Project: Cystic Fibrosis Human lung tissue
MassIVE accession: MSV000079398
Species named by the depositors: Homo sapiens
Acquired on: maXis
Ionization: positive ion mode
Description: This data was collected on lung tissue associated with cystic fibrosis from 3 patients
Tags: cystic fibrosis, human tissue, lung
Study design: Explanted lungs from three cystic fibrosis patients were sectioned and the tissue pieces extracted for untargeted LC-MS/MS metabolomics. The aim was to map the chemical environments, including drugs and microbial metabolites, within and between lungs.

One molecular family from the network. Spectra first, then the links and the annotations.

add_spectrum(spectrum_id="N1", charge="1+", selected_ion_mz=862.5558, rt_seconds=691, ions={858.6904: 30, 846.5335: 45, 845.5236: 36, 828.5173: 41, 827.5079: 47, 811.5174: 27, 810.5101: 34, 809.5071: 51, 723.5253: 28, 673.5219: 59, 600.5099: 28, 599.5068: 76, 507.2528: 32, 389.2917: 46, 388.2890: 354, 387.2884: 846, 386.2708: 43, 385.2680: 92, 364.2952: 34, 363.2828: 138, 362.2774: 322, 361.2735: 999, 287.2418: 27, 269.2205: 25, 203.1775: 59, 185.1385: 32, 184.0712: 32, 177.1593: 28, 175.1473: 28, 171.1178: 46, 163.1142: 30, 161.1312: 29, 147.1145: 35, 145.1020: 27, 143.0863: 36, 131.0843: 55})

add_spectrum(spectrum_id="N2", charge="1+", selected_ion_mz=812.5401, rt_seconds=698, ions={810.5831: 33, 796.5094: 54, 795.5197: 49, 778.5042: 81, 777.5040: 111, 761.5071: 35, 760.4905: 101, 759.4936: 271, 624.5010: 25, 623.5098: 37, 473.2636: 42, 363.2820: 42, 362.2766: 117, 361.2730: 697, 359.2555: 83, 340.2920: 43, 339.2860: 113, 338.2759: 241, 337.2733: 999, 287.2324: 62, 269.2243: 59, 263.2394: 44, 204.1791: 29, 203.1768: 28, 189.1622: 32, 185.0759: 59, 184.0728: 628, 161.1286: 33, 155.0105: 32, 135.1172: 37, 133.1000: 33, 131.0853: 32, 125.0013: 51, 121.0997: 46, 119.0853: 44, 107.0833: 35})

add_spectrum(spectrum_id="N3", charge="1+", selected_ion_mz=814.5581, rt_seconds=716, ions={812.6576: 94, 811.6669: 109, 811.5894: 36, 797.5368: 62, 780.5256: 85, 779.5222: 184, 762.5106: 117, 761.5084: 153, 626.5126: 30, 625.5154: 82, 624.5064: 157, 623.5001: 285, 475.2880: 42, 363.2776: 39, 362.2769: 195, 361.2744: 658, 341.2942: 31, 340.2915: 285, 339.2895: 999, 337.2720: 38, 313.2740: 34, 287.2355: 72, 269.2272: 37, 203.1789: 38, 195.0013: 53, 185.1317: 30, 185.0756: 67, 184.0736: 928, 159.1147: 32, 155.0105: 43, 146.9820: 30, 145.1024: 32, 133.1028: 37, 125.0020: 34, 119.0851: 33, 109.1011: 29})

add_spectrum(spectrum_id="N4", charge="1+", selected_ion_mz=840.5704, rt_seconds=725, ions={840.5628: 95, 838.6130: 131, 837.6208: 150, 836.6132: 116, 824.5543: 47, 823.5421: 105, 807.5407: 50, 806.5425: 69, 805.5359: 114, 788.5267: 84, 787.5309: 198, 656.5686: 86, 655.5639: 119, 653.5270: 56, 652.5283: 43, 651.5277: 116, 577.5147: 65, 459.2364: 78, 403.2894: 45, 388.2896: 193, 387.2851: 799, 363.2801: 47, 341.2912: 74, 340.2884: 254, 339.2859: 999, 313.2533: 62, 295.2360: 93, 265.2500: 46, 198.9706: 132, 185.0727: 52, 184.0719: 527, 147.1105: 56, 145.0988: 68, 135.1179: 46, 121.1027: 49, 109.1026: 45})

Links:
N3 vs N2: delta m/z 2.0180, +H2
N1 vs N2: delta m/z 50.0157, +C4H2
N4 vs N3: delta m/z 26.0123, +C2H2

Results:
N2: Ion C44H79NO10P+, likely [M+H]+ of C44H78NO10P; structure open. Class: Glycerophospholipids.
N3: Composition C44H81NO10P+; not identified further. Class: Glycerophospholipids.
N1: Ion C48H81NO10P+, likely [M+NH4]+ of C48H77O10P; structure open. Class: Glycerophospholipids.
N4: Peaks explained: 387.2851 C25H39O3+, 339.2859 C21H39O3+. Composition C46H83NO10P+; not identified further. Class: Glycerophospholipids.
